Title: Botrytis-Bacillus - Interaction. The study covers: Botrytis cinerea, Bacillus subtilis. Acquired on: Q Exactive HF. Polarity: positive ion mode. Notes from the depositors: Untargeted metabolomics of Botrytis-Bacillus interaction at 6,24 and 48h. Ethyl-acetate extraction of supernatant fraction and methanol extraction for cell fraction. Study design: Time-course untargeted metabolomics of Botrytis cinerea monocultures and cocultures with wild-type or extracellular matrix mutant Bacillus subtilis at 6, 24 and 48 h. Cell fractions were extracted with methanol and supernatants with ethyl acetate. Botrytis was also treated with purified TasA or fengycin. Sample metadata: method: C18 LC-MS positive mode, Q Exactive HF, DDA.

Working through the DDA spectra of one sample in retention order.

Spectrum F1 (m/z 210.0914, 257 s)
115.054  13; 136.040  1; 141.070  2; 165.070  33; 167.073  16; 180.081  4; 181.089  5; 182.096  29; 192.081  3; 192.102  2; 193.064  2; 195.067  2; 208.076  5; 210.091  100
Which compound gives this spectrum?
The ion is C14H12NO+. (p = 1.00).
Annotated peaks: m/z 210.091 C14H12NO+ precursor; m/z 193.064 C14H9O+ (NH3 lost); m/z 192.081 C14H10N+ (H2O lost); m/z 182.096 C13H12N+ (CO lost); m/z 181.089 C13H11N+•; m/z 180.081 C13H10N+ (CH2O lost); m/z 167.073 C12H9N+•; m/z 165.070 C13H9+ (CH3NO lost); m/z 141.070 C11H9+ (C3H3NO lost); m/z 115.054 C9H7+ (C5H5NO lost)

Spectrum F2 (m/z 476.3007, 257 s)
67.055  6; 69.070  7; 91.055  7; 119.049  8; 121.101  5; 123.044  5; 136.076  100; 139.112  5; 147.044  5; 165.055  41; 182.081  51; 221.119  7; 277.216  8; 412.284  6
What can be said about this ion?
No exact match. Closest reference: 3-hydroxyhexadecanoyl tyrosine, CCCCCCCCCCCCCC(O)CC(=O)NC(Cc1ccc(O)cc1)C(=O)O ([M+H-H2O]+ 418.2952), shifted by +58.0055 (+C2H2O2). That gives C27H42NO6+. Treat the relationship as a lead only.
Annotated peaks: m/z 277.216 C18H29O2+ (C9H13NO4 lost); m/z 182.081 C9H12NO3+; m/z 165.055 C9H9O3+; m/z 147.044 C9H7O2+; m/z 136.076 C8H10NO+; m/z 123.044 C7H7O2+; m/z 121.101 C9H13+; m/z 119.049 C8H7O+; m/z 91.055 C7H7+; m/z 69.070 C5H9+; m/z 67.055 C5H7+

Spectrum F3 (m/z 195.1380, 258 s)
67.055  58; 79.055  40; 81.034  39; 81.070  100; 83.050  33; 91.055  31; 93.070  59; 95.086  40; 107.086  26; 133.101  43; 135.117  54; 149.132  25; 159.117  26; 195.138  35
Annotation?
The ion is C12H19O2+. (p = 1.00).
Annotated peaks: m/z 195.138 C12H19O2+ precursor; m/z 159.117 C12H15+ (2 H2O lost); m/z 149.132 C11H17+ (CH2O2 lost); m/z 135.117 C10H15+ (C2H4O2 lost); m/z 133.101 C10H13+ (C2H6O2 lost); m/z 107.086 C8H11+ (C4H8O2 lost); m/z 95.086 C7H11+ (C5H8O2 lost); m/z 93.070 C7H9+ (C5H10O2 lost); m/z 91.055 C7H7+ (C5H12O2 lost); m/z 83.050 C5H7O+ (C7H12O lost); m/z 81.070 C6H9+ (C6H10O2 lost); m/z 81.034 C5H5O+ (C7H14O lost); m/z 79.055 C6H7+ (C6H12O2 lost); m/z 67.055 C5H7+ (C7H12O2 lost)

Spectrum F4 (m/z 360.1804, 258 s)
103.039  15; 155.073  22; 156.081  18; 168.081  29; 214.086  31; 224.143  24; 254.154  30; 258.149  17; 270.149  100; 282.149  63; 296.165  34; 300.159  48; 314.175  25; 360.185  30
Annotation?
Likely formula C20H25NO5 ([M+H]+, ion C20H26NO5+). (p = 0.99).
Annotated peaks: m/z 360.185 C20H26NO5+ precursor; m/z 300.159 C18H22NO3+ (C2H4O2 lost); m/z 296.165 C19H22NO2+ (CH2O2 + H2O lost); m/z 282.149 C18H20NO2+ (C2H6O3 lost); m/z 270.149 C17H20NO2+ (C3H6O3 lost); m/z 258.149 C16H20NO2+ (C4H6O3 lost); m/z 254.154 C17H20NO+ (C3H6O4 lost); m/z 224.143 C16H18N+ (C4H8O5 lost); m/z 214.086 C13H12NO2+ (C7H14O3 lost); m/z 168.081 C12H10N+ (C8H16O5 lost); m/z 156.081 C11H10N+; m/z 155.073 C11H9N+•; m/z 103.039 C4H7O3+

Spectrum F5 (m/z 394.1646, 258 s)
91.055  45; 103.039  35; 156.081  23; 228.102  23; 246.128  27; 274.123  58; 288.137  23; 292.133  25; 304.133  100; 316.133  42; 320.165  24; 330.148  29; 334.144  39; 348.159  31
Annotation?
The ion is C23H24NO5+. (p = 0.99).
Annotated peaks: m/z 348.159 C22H22NO3+ (CH2O2 lost); m/z 334.144 C21H20NO3+ (C2H4O2 lost); m/z 330.148 C19H22O5+•; m/z 320.165 C21H22NO2+ (C2H2O3 lost); m/z 316.133 C21H18NO2+ (C2H6O3 lost); m/z 304.133 C20H18NO2+ (C3H6O3 lost); m/z 274.123 C19H16NO+ (C4H8O4 lost); m/z 246.128 C18H16N+ (C5H8O5 lost); m/z 228.102 C14H14NO2+ (C9H10O3 lost); m/z 156.081 C11H10N+; m/z 103.039 C4H7O3+; m/z 91.055 C7H7+

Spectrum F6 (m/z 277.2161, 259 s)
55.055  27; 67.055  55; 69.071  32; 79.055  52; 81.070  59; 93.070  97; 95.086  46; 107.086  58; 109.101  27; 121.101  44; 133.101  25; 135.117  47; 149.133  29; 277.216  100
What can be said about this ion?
The ion is C18H29O2+. (p = 1.00).
Annotated peaks: m/z 277.216 C18H29O2+ precursor; m/z 149.133 C11H17+ (C7H12O2 lost); m/z 135.117 C10H15+ (C8H14O2 lost); m/z 133.101 C10H13+ (C8H16O2 lost); m/z 121.101 C9H13+ (C9H16O2 lost); m/z 109.101 C8H13+ (C10H16O2 lost); m/z 107.086 C8H11+ (C10H18O2 lost); m/z 95.086 C7H11+ (C11H18O2 lost); m/z 93.070 C7H9+ (C11H20O2 lost); m/z 81.070 C6H9+ (C12H20O2 lost); m/z 79.055 C6H7+ (C12H22O2 lost); m/z 69.071 C5H9+; m/z 67.055 C5H7+; m/z 55.055 C4H7+

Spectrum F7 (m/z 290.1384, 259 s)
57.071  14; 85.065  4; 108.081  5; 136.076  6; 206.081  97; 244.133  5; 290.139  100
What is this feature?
The ion is C16H20NO4+. (p = 1.00).
Annotated peaks: m/z 290.139 C16H20NO4+ precursor; m/z 244.133 C15H18NO2+ (CH2O2 lost); m/z 206.081 C11H12NO3+ (C5H8O lost); m/z 136.076 C8H10NO+ (C8H10O3 lost); m/z 108.081 C7H10N+ (C9H10O4 lost); m/z 85.065 C5H9O+; m/z 57.071 C4H9+

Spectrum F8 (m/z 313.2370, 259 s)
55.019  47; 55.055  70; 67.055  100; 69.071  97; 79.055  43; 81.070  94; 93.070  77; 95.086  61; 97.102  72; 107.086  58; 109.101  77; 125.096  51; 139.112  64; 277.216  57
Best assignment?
The ion is C18H33O4+. (p = 1.00).
Annotated peaks: m/z 277.216 C18H29O2+ (2 H2O lost); m/z 139.112 C9H15O+ (C9H18O3 lost); m/z 125.096 C8H13O+ (C10H20O3 lost); m/z 109.101 C8H13+; m/z 107.086 C8H11+; m/z 97.102 C7H13+; m/z 95.086 C7H11+; m/z 93.070 C7H9+; m/z 81.070 C6H9+; m/z 79.055 C6H7+; m/z 69.071 C5H9+; m/z 67.055 C5H7+; m/z 55.055 C4H7+; m/z 55.019 C3H3O+
